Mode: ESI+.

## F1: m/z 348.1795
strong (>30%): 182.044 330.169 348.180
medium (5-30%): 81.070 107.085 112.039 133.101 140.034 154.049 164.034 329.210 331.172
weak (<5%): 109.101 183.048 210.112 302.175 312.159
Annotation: Fragments: 330.169 C19H24NO4+, 182.044 C8H8NO4+, 164.034 C8H6NO3+, 154.049 C7H8NO3+, 140.034 C6H6NO3+, 112.039 C5H6NO2+. Ion C19H26NO5+, likely [M+H]+ of C19H25NO5; structure open. Confidence 0.97. tR 3.6 min.

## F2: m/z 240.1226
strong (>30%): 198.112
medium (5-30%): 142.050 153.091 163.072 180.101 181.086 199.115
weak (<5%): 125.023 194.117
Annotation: Peaks explained: 198.112 C10H16NO3+, 180.101 C10H14NO2+, 153.091 C9H13O2+. Ion C12H18NO4+, likely [M+H]+ of C12H17NO4; structure open. Confidence 0.96. tR 3.7 min.

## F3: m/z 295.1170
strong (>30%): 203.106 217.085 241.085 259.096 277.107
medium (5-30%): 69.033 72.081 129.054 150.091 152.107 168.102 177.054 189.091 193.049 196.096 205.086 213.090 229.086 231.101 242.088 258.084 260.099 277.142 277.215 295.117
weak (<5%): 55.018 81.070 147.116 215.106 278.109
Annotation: Main product ions: 259.096 C15H15O4+, 241.085 C15H13O3+. Ion C15H19O6+, likely [M+H]+ of C15H18O6; structure open. Confidence 0.98. tR 3.7 min.
Ranked candidates for C15H18O6 [M+H]+: 0.29 COc1cc(O)c2c(c1)C1CC(O)C(O)CC1(C)OC2=O; 0.03 Scytalol A, COc1cc(O)c2c(c1)C(O)C1CC(C)(O)OCC1C2=O; 0.68 none of these

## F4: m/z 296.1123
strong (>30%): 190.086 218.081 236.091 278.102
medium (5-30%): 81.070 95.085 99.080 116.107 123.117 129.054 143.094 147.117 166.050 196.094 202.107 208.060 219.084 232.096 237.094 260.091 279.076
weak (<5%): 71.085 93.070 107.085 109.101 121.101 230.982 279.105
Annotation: Ion C14H18NO6+, likely [M+H]+ of C14H17NO6; structure open. Confidence 0.97. tR 3.6 min.

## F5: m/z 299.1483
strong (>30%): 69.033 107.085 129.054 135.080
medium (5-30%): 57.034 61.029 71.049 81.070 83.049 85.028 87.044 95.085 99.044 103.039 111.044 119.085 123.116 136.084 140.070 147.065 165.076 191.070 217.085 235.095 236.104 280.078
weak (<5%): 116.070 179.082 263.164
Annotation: Ion C15H23O6+, likely [M+H]+ of C15H22O6; structure open. Confidence 0.96. tR 3.6 min.
Ranked candidates for C15H22O6 [M+H]+: 0.14 Cc1ccc(C2OCC(O)C(C(O)C(O)CO)O2)cc1C; 0.11 Cc1ccc(C2OC(CO)C(O)C(C(O)CO)O2)cc1C; 0.05 Cc1ccc(C2OCC(O)C(C(O)C(O)CO)O2)c(C)c1; 0.70 none of these

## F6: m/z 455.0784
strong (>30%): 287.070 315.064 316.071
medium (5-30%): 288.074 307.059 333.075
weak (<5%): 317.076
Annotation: No confident match or formula. tR 3.7 min.

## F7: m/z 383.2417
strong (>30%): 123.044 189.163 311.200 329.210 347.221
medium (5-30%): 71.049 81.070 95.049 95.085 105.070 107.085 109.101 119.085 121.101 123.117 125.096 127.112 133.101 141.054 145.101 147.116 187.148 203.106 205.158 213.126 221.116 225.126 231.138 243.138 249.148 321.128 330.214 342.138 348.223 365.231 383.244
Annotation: Ion formula C21H35O6+; adduct and structure open. Likely class: Prenol lipids. Confidence 1.00. tR 3.6 min.

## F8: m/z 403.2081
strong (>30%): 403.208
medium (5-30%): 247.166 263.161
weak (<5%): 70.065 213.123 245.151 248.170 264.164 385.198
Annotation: Ion C21H32NaO6+, likely [M+Na]+ of C21H32O6; structure open. Confidence 0.92. tR 3.7 min.

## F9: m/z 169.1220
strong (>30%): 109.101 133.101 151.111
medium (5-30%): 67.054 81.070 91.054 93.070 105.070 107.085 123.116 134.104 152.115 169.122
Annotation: Ion formula C10H17O2+; adduct and structure open. Likely class: Lactones. Confidence 1.00. tR 3.6 min.

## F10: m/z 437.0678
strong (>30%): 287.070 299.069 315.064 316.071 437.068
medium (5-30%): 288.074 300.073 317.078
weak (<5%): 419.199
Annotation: Unassigned. tR 3.7 min.

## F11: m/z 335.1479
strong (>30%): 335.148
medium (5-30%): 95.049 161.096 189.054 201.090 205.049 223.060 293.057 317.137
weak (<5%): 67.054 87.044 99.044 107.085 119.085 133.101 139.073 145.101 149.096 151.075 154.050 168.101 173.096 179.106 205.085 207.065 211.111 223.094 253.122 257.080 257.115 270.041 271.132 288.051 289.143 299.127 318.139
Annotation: Ion C18H23O6+, likely [M+H]+ of C18H22O6; structure open. Confidence 0.80. tR 3.7 min.

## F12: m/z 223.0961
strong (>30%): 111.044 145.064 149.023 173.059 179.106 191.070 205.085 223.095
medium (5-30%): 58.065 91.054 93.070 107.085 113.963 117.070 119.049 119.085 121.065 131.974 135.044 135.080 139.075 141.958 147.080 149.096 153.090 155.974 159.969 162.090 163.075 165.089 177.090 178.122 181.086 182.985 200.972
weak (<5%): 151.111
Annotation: Ion formula C12H15O4+; adduct and structure open. Confidence 1.00. tR 3.6 min.

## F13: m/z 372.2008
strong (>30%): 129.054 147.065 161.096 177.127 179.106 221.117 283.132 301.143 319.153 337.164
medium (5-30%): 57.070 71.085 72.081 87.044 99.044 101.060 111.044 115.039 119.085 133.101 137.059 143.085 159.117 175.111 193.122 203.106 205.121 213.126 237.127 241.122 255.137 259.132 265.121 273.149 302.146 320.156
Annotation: Ion formula C18H30NO7+; adduct and structure open. Confidence 1.00. tR 3.7 min.

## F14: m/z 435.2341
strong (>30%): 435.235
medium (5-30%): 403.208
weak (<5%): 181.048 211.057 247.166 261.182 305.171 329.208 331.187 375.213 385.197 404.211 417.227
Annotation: Main product ions: 403.208 C21H32NaO6+, 331.187 C18H28NaO4+, 261.182 C15H26NaO2+, 211.057 C8H12NaO5+. Ion C22H36NaO7+, likely [M+Na]+ of C22H36O7; structure open. Confidence 0.98. tR 3.7 min.

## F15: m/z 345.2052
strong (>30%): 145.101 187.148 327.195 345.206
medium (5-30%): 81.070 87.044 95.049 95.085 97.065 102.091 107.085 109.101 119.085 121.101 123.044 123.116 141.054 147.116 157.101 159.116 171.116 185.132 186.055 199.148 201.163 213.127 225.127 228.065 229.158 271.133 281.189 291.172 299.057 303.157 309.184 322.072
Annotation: Assigned ions: 327.195 C21H27O3+, 187.148 C14H19+, 145.101 C11H13+. Ion formula C21H29O4+; adduct and structure open. Confidence 1.00. tR 3.7 min.

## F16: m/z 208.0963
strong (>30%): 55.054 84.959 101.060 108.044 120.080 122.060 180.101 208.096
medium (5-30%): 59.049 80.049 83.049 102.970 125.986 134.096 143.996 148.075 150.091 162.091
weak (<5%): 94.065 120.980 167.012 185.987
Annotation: Peaks explained: 180.101 C10H14NO2+, 120.080 C8H10N+, 108.044 C6H6NO+, 101.060 C5H9O2+. Ion formula C11H14NO3+; adduct and structure open. Confidence 0.99. tR 3.7 min.
Ranked candidates: 0.06 5-[2-formyl-5-(hydroxymethyl)pyrrol-1-yl]pentanoic acid, O=Cc1ccc(CO)n1CCCCC(=O)O as [M+H-H2O]+ (in silico); 0.06 CC(C)C1C(=O)OCc2ccc(C=O)n21 as [M+H]+; 0.03 CC(CC(=O)O)Cn1c(C=O)ccc1CO as [M+H-H2O]+ (in silico); 0.85 none of these

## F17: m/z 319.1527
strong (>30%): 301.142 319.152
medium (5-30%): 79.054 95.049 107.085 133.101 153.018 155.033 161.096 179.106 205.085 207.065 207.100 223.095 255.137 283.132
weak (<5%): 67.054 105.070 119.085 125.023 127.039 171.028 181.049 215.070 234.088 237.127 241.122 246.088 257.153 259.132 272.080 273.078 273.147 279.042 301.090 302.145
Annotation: Ion formula C18H23O5+; adduct and structure open. Confidence 1.00. tR 3.6 min.

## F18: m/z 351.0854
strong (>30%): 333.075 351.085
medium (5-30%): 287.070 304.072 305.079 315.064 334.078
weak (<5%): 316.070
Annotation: Ion formula C20H15O6+; adduct and structure open. Confidence 1.00. tR 3.7 min.

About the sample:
Source: Alternaria
Instrument: Q Exactive
Sample: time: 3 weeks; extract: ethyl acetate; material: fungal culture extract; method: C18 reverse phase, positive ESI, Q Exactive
Title: Chemical and Genetic Fungal Diversity
